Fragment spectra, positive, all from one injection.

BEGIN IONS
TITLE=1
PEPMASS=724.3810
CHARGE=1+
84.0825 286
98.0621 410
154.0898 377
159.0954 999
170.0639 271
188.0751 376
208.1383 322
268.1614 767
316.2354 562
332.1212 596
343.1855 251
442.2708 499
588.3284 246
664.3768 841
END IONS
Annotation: Unknown. RT = 7.0 min

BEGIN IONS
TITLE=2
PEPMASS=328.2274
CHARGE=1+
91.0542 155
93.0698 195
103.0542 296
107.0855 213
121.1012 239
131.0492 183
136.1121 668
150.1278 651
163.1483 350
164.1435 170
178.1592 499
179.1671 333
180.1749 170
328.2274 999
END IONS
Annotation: C21H30NO2+; most likely C21H29NO2 as [M+H]+. No structure assigned. Likely class: Carboxylic acids and derivatives. RT = 7.1 min.
Annotated peaks: 328.2274 precursor; 180.1749 C12H22N+; 178.1592 C12H20N+; 164.1435 C11H18N+; 163.1483 C12H19+; 150.1278 C10H16N+; 136.1121 C9H14N+; 131.0492 C9H7O+; 121.1012 C9H13+; 107.0855 C8H11+; 103.0542 C8H7+; 93.0698 C7H9+; 91.0542 C7H7+

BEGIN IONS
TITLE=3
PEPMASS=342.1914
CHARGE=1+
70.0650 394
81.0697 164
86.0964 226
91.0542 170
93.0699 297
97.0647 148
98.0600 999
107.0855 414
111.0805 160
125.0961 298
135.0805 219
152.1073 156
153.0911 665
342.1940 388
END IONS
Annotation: Ion formula C17H28NO6+; adduct and structure open. RT = 7.1 min.
Annotated peaks: 342.1940 precursor; 153.0911 C9H13O2+; 152.1073 C9H14NO+; 135.0805 C9H11O+; 125.0961 C8H13O+; 111.0805 C7H11O+; 107.0855 C8H11+; 98.0600 C5H8NO+; 97.0647 C6H9O+; 93.0699 C7H9+; 91.0542 C7H7+; 86.0964 C5H12N+; 81.0697 C6H9+; 70.0650 C4H8N+

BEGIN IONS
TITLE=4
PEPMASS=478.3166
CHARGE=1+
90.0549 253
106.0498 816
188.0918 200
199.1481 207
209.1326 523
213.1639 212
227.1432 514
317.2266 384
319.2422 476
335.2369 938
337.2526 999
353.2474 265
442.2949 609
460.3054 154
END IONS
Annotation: Ion formula C27H44NO6+; adduct and structure open. Likely class: Steroids and steroid derivatives. RT = 7.1 min.
Annotated peaks: 460.3054 C27H42NO5+ (H2O lost); 442.2949 C27H40NO4+ (2 H2O lost); 353.2474 C24H33O2+; 337.2526 C24H33O+; 335.2369 C24H31O+; 319.2422 C24H31+; 317.2266 C24H29+; 227.1432 C16H19O+; 213.1639 C16H21+; 209.1326 C16H17+; 199.1481 C15H19+; 188.0918 C8H14NO4+; 106.0498 C3H8NO3+; 90.0549 C3H8NO2+

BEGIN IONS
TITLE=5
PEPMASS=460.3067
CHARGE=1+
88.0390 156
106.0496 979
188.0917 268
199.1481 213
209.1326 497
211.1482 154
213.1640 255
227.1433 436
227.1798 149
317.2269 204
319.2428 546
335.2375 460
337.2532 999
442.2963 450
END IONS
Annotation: Ion formula C27H42NO5+; adduct and structure open. Likely class: Steroids and steroid derivatives. RT = 7.1 min.
Annotated peaks: 442.2963 C27H40NO4+ (H2O lost); 337.2532 C24H33O+; 335.2375 C24H31O+; 319.2428 C24H31+; 317.2269 C24H29+; 227.1798 C17H23+; 227.1433 C16H19O+; 213.1640 C16H21+; 211.1482 C16H19+; 209.1326 C16H17+; 199.1481 C15H19+; 188.0917 C8H14NO4+; 106.0496 C3H8NO3+; 88.0390 C3H6NO2+

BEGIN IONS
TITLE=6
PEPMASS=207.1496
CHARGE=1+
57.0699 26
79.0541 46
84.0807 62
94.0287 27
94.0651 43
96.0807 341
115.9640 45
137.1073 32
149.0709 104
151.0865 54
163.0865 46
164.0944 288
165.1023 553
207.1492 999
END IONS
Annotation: C12H19N2O+; most likely C12H18N2O as [M+H]+. No structure assigned. RT = 7.1 min.
Ranked candidates for C12H18N2O [M+H]+: Monarubin A, C=C(CC)c1cnc(CC(C)C)c(=O)[nH]1 (0.28); none of these (0.72)
Annotated peaks: 207.1492 precursor; 165.1023 C9H13N2O+ (C3H6 lost); 164.0944 C9H12N2O+•; 163.0865 C9H11N2O+ (C3H8 lost); 151.0865 C8H11N2O+ (C4H8 lost); 149.0709 C8H9N2O+ (C4H10 lost); 137.1073 C8H13N2+ (C4H6O lost); 96.0807 C6H10N+; 94.0651 C6H8N+; 94.0287 C5H4NO+; 84.0807 C5H10N+; 79.0541 C6H7+; 57.0699 C4H9+

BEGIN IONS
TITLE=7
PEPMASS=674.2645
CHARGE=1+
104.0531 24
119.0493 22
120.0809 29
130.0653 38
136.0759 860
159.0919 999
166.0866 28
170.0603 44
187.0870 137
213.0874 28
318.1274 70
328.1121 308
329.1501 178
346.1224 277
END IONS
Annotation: Ion formula C35H40N5O7S+; adduct and structure open. Likely class: Polypeptides. RT = 7.1 min.
Annotated peaks: 187.0870 C11H11N2O+; 159.0919 C10H11N2+; 136.0759 C8H10NO+

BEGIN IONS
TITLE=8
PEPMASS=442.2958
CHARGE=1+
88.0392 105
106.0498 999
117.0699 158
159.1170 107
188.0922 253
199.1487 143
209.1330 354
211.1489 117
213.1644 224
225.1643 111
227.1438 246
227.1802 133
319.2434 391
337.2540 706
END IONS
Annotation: Level 3: related to the [M+H-2H2O]+ ion of Ser-DCA, CC(CCC(=O)NC(CO)C(=O)O)C1CCC2C3CCC4CC(O)CCC4(C)C3CC(O)C12C, with -H2 (-2.0157 Da). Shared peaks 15, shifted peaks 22. That gives C27H40NO4+. The link is tentative. Co-elutes with scan 4, which gives this ion as a fragment: possibly formed in the source. RT = 7.1 min.
Annotated peaks: 337.2540 C24H33O+; 319.2434 C24H31+; 227.1802 C17H23+; 227.1438 C16H19O+; 225.1643 C17H21+; 213.1644 C16H21+; 211.1489 C16H19+; 209.1330 C16H17+; 199.1487 C15H19+; 188.0922 C8H14NO4+; 159.1170 C12H15+; 117.0699 C9H9+; 106.0498 C3H8NO3+; 88.0392 C3H6NO2+

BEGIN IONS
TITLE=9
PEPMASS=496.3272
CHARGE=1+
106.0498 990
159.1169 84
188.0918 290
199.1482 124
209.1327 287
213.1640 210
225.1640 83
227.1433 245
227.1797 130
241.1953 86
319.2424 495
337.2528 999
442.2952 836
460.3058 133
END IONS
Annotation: C27H45NO7, seen as [M+H]+. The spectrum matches Ser-CA, CC(CCC(=O)NC(CO)C(=O)O)C1CCC2C3C(O)CC4CC(O)CCC4(C)C3CC(O)C12C (MSI level 2). (Steroids and steroid derivatives). RT = 7.1 min.
Annotated peaks: 460.3058 C27H42NO5+ (2 H2O lost); 442.2952 C27H40NO4+ (3 H2O lost); 337.2528 C24H33O+; 319.2424 C24H31+; 241.1953 C18H25+; 227.1797 C17H23+; 227.1433 C16H19O+; 225.1640 C17H21+; 213.1640 C16H21+; 209.1327 C16H17+; 199.1482 C15H19+; 188.0918 C8H14NO4+; 159.1169 C12H15+; 106.0498 C3H8NO3+

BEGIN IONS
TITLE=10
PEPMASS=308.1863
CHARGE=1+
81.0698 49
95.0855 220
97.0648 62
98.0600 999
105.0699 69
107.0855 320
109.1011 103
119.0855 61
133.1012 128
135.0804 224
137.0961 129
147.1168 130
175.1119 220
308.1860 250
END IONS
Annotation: Ion formula C17H26NO4+; adduct and structure open. RT = 7.1 min.
Annotated peaks: 308.1860 precursor; 175.1119 C12H15O+; 147.1168 C11H15+; 137.0961 C9H13O+; 135.0804 C9H11O+; 133.1012 C10H13+; 119.0855 C9H11+; 109.1011 C8H13+; 107.0855 C8H11+; 105.0699 C8H9+; 98.0600 C5H8NO+; 97.0648 C6H9O+; 95.0855 C7H11+; 81.0698 C6H9+

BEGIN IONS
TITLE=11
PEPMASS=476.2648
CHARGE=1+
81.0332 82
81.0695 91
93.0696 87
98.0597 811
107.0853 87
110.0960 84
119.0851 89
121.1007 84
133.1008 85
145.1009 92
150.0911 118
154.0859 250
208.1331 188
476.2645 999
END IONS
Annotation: Ion formula C26H38NO7+; adduct and structure open. RT = 7.2 min.
Annotated peaks: 476.2645 precursor; 208.1331 C12H18NO2+; 154.0859 C8H12NO2+; 150.0911 C9H12NO+; 145.1009 C11H13+; 133.1008 C10H13+; 121.1007 C9H13+; 119.0851 C9H11+; 110.0960 C7H12N+; 107.0853 C8H11+; 98.0597 C5H8NO+; 93.0696 C7H9+; 81.0695 C6H9+; 81.0332 C5H5O+

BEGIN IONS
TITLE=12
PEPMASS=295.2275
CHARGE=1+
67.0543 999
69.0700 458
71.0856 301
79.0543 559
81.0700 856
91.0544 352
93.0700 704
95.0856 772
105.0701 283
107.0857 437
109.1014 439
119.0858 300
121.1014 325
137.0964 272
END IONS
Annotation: Ion formula C18H31O3+; adduct and structure open. RT = 7.2 min.
Annotated peaks: 137.0964 C9H13O+; 121.1014 C9H13+; 119.0858 C9H11+; 109.1014 C8H13+; 107.0857 C8H11+; 105.0701 C8H9+; 95.0856 C7H11+; 93.0700 C7H9+; 91.0544 C7H7+; 81.0700 C6H9+; 79.0543 C6H7+; 71.0856 C5H11+; 69.0700 C5H9+; 67.0543 C5H7+

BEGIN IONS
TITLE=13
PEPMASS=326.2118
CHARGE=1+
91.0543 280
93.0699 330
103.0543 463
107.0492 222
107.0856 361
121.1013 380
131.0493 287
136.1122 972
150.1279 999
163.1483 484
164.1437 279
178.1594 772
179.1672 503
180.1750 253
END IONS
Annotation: Ion formula C21H28NO2+; adduct and structure open. RT = 7.2 min.
Annotated peaks: 180.1750 C12H22N+; 178.1594 C12H20N+; 164.1437 C11H18N+; 163.1483 C12H19+; 150.1279 C10H16N+; 136.1122 C9H14N+; 131.0493 C9H7O+; 121.1013 C9H13+; 107.0856 C8H11+; 107.0492 C7H7O+; 103.0543 C8H7+; 93.0699 C7H9+; 91.0543 C7H7+

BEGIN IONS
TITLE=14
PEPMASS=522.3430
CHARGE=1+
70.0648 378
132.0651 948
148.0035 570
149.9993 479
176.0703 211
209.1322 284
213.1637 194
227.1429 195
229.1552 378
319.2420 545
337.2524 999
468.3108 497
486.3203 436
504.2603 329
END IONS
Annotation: Formula only (level 4): C29H47NO7, [M+H]+. RT = 7.2 min.
Annotated peaks: 486.3203 C29H44NO5+ (2 H2O lost); 468.3108 C29H42NO4+ (3 H2O lost); 227.1429 C16H19O+; 213.1637 C16H21+; 209.1322 C16H17+; 176.0703 C10H10NO2+; 132.0651 C5H10NO3+; 70.0648 C4H8N+

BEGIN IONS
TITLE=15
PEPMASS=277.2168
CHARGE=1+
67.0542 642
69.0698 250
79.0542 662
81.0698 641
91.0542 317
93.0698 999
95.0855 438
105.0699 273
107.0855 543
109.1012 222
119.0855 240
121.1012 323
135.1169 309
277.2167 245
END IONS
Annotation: Ion formula C18H29O2+; adduct and structure open. RT = 7.2 min.
Annotated peaks: 277.2167 precursor; 135.1169 C10H15+; 121.1012 C9H13+; 119.0855 C9H11+; 109.1012 C8H13+; 107.0855 C8H11+; 105.0699 C8H9+; 95.0855 C7H11+; 93.0698 C7H9+; 91.0542 C7H7+; 81.0698 C6H9+; 79.0542 C6H7+; 69.0698 C5H9+; 67.0542 C5H7+

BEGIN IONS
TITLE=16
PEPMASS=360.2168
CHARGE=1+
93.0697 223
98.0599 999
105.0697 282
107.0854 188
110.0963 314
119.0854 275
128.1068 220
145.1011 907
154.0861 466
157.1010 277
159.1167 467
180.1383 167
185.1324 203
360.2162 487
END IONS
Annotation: Best ion formula, uncertain: C21H30NO4+. This ion alone may not settle the call. RT = 7.2 min.
Annotated peaks: 360.2162 precursor; 185.1324 C14H17+; 180.1383 C11H18NO+; 159.1167 C12H15+; 157.1010 C12H13+; 154.0861 C8H12NO2+; 145.1011 C11H13+; 128.1068 C7H14NO+; 119.0854 C9H11+; 110.0963 C7H12N+; 107.0854 C8H11+; 105.0697 C8H9+; 98.0599 C5H8NO+; 93.0697 C7H9+

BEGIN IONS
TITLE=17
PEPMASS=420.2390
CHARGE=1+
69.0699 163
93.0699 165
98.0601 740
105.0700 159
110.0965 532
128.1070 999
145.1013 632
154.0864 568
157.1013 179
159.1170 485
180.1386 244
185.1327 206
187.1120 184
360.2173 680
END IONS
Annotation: Ion formula C23H34NO6+; adduct and structure open. RT = 7.2 min.
Annotated peaks: 360.2173 C21H30NO4+ (C2H4O2 lost); 187.1120 C13H15O+; 185.1327 C14H17+; 180.1386 C11H18NO+; 159.1170 C12H15+; 157.1013 C12H13+; 154.0864 C8H12NO2+; 145.1013 C11H13+; 128.1070 C7H14NO+; 110.0965 C7H12N+; 105.0700 C8H9+; 98.0601 C5H8NO+; 93.0699 C7H9+; 69.0699 C5H9+

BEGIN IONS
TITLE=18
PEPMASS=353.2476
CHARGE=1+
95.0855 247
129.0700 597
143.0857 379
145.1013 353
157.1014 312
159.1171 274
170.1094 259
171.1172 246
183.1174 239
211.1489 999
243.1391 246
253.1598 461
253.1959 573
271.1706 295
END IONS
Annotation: Ion formula C24H33O2+; adduct and structure open. Likely class: Steroids and steroid derivatives. May be an in-source fragment. RT = 7.2 min.
Annotated peaks: 253.1959 C19H25+; 253.1598 C18H21O+; 211.1489 C16H19+; 183.1174 C14H15+; 171.1172 C13H15+; 170.1094 C13H14+•; 159.1171 C12H15+; 157.1014 C12H13+; 145.1013 C11H13+; 143.0857 C11H11+; 129.0700 C10H9+; 95.0855 C7H11+

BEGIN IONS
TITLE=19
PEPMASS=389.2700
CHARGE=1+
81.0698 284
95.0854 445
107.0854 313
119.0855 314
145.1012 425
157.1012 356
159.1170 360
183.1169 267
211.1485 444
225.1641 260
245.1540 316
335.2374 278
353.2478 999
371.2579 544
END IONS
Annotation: Precursor ion composition C24H37O4+; no structure assigned. RT = 7.2 min.
Annotated peaks: 371.2579 C24H35O3+ (H2O lost); 353.2478 C24H33O2+ (2 H2O lost); 335.2374 C24H31O+ (3 H2O lost); 245.1540 C16H21O2+; 225.1641 C17H21+; 211.1485 C16H19+; 183.1169 C14H15+; 159.1170 C12H15+; 157.1012 C12H13+; 145.1012 C11H13+; 119.0855 C9H11+; 107.0854 C8H11+; 95.0854 C7H11+; 81.0698 C6H9+

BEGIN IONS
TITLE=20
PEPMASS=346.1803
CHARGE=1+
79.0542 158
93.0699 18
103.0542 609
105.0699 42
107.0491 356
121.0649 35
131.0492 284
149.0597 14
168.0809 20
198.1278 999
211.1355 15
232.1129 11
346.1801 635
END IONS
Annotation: Ion formula C23H24NO2+; adduct and structure open. RT = 7.2 min.
Annotated peaks: 346.1801 precursor; 198.1278 C14H16N+; 131.0492 C9H7O+; 107.0491 C7H7O+; 105.0699 C8H9+; 103.0542 C8H7+; 79.0542 C6H7+

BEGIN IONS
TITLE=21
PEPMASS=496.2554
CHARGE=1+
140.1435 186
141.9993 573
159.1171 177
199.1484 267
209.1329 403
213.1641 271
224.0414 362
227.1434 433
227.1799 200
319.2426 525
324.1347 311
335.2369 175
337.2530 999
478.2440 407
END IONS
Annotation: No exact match. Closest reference: Taurocholic acid, CC(CCC(=O)NCCS(=O)(=O)O)C1CCC2C3C(O)CC4CC(O)CCC4(C)C3CC(O)C12C ([M+H-2H2O]+ 480.2778), shifted by +15.9772 (+S -O). 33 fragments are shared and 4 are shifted. Ion formula C26H42NO4S2+. The link is tentative. RT = 7.2 min.
Annotated peaks: 478.2440 C26H40NO3S2+ (H2O lost); 337.2530 C24H33O+; 319.2426 C24H31+; 227.1799 C17H23+; 227.1434 C16H19O+; 224.0414 C7H14NO3S2+; 213.1641 C16H21+; 209.1329 C16H17+; 199.1484 C15H19+; 159.1171 C12H15+; 141.9993 C2H8NO2S2+

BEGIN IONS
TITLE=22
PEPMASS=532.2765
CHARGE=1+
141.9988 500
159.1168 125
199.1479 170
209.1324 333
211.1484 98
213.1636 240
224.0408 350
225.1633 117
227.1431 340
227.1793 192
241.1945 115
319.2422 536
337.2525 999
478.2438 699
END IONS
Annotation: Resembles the [M+H]+ spectrum of Taurocholic acid (CC(CCC(=O)NCCS(=O)(=O)O)C1CCC2C3C(O)CC4CC(O)CCC4(C)C3CC(O)C12C, m/z 516.2990); the precursor differs by +S -O. (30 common, 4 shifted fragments) Ion C26H46NO6S2+, neutral C26H45NO6S2. The scaffold is a hypothesis. RT = 7.3 min.
Annotated peaks: 478.2438 C26H40NO3S2+ (3 H2O lost); 337.2525 C24H33O+; 319.2422 C24H31+; 241.1945 C18H25+; 227.1793 C17H23+; 227.1431 C16H19O+; 225.1633 C17H21+; 224.0408 C7H14NO3S2+; 213.1636 C16H21+; 211.1484 C16H19+; 209.1324 C16H17+; 199.1479 C15H19+; 159.1168 C12H15+; 141.9988 C2H8NO2S2+

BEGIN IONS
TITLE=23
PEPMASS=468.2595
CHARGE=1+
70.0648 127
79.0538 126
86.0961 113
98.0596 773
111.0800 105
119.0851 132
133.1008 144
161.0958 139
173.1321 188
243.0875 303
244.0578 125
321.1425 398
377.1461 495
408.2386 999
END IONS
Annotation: Ion formula C24H38NO8+; adduct and structure open. RT = 7.3 min.
Annotated peaks: 408.2386 C22H34NO6+ (C2H4O2 lost); 244.0578 C10H12O7+•; 173.1321 C13H17+; 161.0958 C11H13O+; 133.1008 C10H13+; 119.0851 C9H11+; 111.0800 C7H11O+; 98.0596 C5H8NO+; 86.0961 C5H12N+; 79.0538 C6H7+; 70.0648 C4H8N+

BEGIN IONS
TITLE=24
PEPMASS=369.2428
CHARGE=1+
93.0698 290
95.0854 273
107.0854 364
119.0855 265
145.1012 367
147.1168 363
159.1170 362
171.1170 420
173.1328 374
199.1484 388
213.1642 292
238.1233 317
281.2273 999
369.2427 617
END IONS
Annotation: Ion formula C24H33O3+; adduct and structure open. Likely class: Steroids and steroid derivatives. RT = 7.3 min.
Annotated peaks: 369.2427 precursor; 281.2273 C21H29+ (C3H4O3 lost); 213.1642 C16H21+; 199.1484 C15H19+; 173.1328 C13H17+; 171.1170 C13H15+; 159.1170 C12H15+; 147.1168 C11H15+; 145.1012 C11H13+; 119.0855 C9H11+; 107.0854 C8H11+; 95.0854 C7H11+; 93.0698 C7H9+

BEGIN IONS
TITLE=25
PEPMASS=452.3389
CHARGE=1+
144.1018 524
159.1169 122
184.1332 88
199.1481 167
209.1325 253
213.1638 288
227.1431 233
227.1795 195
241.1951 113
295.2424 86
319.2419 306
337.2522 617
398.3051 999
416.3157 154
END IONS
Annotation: C26H46NO5+; most likely C26H45NO5 as [M+H]+. No structure assigned. Likely class: Steroids and steroid derivatives. RT = 7.3 min.
Annotated peaks: 416.3157 C26H42NO3+ (2 H2O lost); 398.3051 C26H40NO2+ (3 H2O lost); 337.2522 C24H33O+; 319.2419 C24H31+; 241.1951 C18H25+; 227.1795 C17H23+; 227.1431 C16H19O+; 213.1638 C16H21+; 209.1325 C16H17+; 199.1481 C15H19+; 184.1332 C10H18NO2+; 159.1169 C12H15+; 144.1018 C7H14NO2+

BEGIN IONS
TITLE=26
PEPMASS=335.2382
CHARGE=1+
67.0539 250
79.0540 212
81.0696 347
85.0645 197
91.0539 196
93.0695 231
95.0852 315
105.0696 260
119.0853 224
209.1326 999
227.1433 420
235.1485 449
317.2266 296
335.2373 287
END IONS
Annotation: Best ion formula, uncertain: C24H31O+. May be an in-source fragment. RT = 7.3 min.
Annotated peaks: 335.2373 precursor; 317.2266 C24H29+ (H2O lost); 235.1485 C18H19+; 227.1433 C16H19O+; 209.1326 C16H17+; 119.0853 C9H11+; 105.0696 C8H9+; 95.0852 C7H11+; 93.0695 C7H9+; 91.0539 C7H7+; 85.0645 C5H9O+; 81.0696 C6H9+; 79.0540 C6H7+; 67.0539 C5H7+

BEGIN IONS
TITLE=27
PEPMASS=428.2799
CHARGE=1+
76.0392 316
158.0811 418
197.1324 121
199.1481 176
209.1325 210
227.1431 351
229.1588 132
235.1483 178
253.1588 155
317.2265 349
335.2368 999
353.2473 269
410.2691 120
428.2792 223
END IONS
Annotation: Ion formula C26H38NO4+; adduct and structure open. Likely class: Steroids and steroid derivatives. RT = 7.3 min.
Annotated peaks: 428.2792 precursor; 410.2691 C26H36NO3+ (H2O lost); 353.2473 C24H33O2+ (C2H5NO2 lost); 335.2368 C24H31O+ (C2H7NO3 lost); 317.2265 C24H29+; 253.1588 C18H21O+; 235.1483 C18H19+; 229.1588 C16H21O+; 227.1431 C16H19O+; 209.1325 C16H17+; 199.1481 C15H19+; 197.1324 C15H17+; 158.0811 C7H12NO3+; 76.0392 C2H6NO2+

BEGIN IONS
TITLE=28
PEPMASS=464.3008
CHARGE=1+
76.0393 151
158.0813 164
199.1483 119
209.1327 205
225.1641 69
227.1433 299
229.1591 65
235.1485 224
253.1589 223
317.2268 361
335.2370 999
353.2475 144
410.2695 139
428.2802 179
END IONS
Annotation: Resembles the [M+H]+ spectrum of glycocholic acid (CC(CCC(=O)NCC(=O)O)C1CCC2C3C(O)CC4CC(O)CCC4(C)C3CC(O)C12C, m/z 466.3163); the precursor differs by -H2. 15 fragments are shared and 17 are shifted. So [M+H]+ of C26H41NO6. Likely change: two fewer hydrogens (one more ring or double bond). The link is tentative. RT = 7.3 min.
Annotated peaks: 428.2802 C26H38NO4+ (2 H2O lost); 410.2695 C26H36NO3+ (3 H2O lost); 353.2475 C24H33O2+; 335.2370 C24H31O+; 317.2268 C24H29+; 253.1589 C18H21O+; 235.1485 C18H19+; 229.1591 C16H21O+; 227.1433 C16H19O+; 225.1641 C17H21+; 209.1327 C16H17+; 199.1483 C15H19+; 158.0813 C7H12NO3+; 76.0393 C2H6NO2+

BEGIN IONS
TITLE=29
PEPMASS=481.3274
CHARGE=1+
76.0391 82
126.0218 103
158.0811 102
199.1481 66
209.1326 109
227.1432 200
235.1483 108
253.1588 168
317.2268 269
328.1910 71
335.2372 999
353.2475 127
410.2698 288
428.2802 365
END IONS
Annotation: C26H45N2O6+; most likely C26H41NO6 as [M+NH4]+. No structure assigned. Likely class: Steroids and steroid derivatives. RT = 7.3 min.
Ranked candidates for C26H41NO6 [M+NH4]+: 7-oxo-glycodeoxycholate, CC(CCC(=O)NCC(=O)O)C1CCC2C3C(=O)CC4CC(O)CCC4(C)C3CC(O)C12C (0.28); none of these (0.72)
Annotated peaks: 428.2802 C26H38NO4+ (2 H2O + NH3 lost); 410.2698 C26H36NO3+ (H9NO3 lost); 353.2475 C24H33O2+; 335.2372 C24H31O+; 317.2268 C24H29+; 253.1588 C18H21O+; 235.1483 C18H19+; 227.1432 C16H19O+; 209.1326 C16H17+; 199.1481 C15H19+; 158.0811 C7H12NO3+; 76.0391 C2H6NO2+

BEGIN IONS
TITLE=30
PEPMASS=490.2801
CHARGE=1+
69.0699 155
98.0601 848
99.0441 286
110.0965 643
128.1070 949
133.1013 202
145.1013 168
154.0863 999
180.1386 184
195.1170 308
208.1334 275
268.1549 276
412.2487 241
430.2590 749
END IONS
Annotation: Ion formula C27H40NO7+; adduct and structure open. RT = 7.3 min.
Annotated peaks: 430.2590 C25H36NO5+ (C2H4O2 lost); 412.2487 C25H34NO4+ (C2H6O3 lost); 268.1549 C14H22NO4+; 208.1334 C12H18NO2+; 195.1170 C15H15+; 180.1386 C11H18NO+; 154.0863 C8H12NO2+; 145.1013 C11H13+; 133.1013 C10H13+; 128.1070 C7H14NO+; 110.0965 C7H12N+; 99.0441 C5H7O2+; 98.0601 C5H8NO+; 69.0699 C5H9+

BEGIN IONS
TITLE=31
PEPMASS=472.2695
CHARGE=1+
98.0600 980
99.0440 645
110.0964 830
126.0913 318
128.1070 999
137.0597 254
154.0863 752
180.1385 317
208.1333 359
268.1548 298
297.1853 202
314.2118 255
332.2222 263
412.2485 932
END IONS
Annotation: Ion formula C27H38NO6+; adduct and structure open. RT = 7.3 min.
Annotated peaks: 412.2485 C25H34NO4+ (C2H4O2 lost); 332.2222 C20H30NO3+; 314.2118 C20H28NO2+; 297.1853 C20H25O2+; 268.1548 C14H22NO4+; 208.1333 C12H18NO2+; 180.1385 C11H18NO+; 154.0863 C8H12NO2+; 137.0597 C8H9O2+; 128.1070 C7H14NO+; 126.0913 C7H12NO+; 110.0964 C7H12N+; 99.0440 C5H7O2+; 98.0600 C5H8NO+

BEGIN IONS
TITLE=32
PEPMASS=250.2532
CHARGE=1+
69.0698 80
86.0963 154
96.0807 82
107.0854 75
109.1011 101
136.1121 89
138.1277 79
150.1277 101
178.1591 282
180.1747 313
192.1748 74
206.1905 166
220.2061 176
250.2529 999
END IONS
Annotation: Ion formula C17H32N+; adduct and structure open. RT = 7.3 min.
Annotated peaks: 250.2529 precursor; 220.2061 C15H26N+ (C2H6 lost); 206.1905 C14H24N+ (C3H8 lost); 192.1748 C13H22N+ (C4H10 lost); 180.1747 C12H22N+ (C5H10 lost); 178.1591 C12H20N+ (C5H12 lost); 150.1277 C10H16N+; 138.1277 C9H16N+; 136.1121 C9H14N+; 109.1011 C8H13+; 107.0854 C8H11+; 96.0807 C6H10N+; 86.0963 C5H12N+; 69.0698 C5H9+

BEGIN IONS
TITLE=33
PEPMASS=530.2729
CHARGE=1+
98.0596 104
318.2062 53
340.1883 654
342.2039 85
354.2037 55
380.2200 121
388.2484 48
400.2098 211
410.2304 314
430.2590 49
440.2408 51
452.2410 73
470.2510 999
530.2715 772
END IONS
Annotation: C27H41NO8, [M+Na]+, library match (level 2). SMILES CC(=O)OC(C)C=CC(=O)NC1CC(C)C(CC=C(C)C=CC2OC(C)(O)CC3(CO3)C2O)OC1C. Class: Lipids and lipid-like molecules > Fatty Acyls. RT = 7.4 min.
Annotated peaks: 530.2715 precursor; 470.2510 C25H37NNaO6+ (C2H4O2 lost); 452.2410 C25H35NNaO5+ (C2H6O3 lost); 430.2590 C25H36NO5+; 410.2304 C23H33NNaO4+; 400.2098 C21H31NNaO5+; 380.2200 C22H31NNaO3+; 354.2037 C20H29NNaO3+; 342.2039 C19H29NNaO3+; 340.1883 C19H27NNaO3+; 318.2062 C19H28NO3+; 98.0596 C5H8NO+

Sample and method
Organism: Burkholderia
Mass spectrometer: Orbitrap ID-X
Preparation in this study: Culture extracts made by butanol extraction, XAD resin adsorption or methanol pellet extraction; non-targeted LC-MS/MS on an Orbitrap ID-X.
Extract: butanol
Medium: 2S4G
Method: Orbitrap ID-X LC-MS/MS
Study: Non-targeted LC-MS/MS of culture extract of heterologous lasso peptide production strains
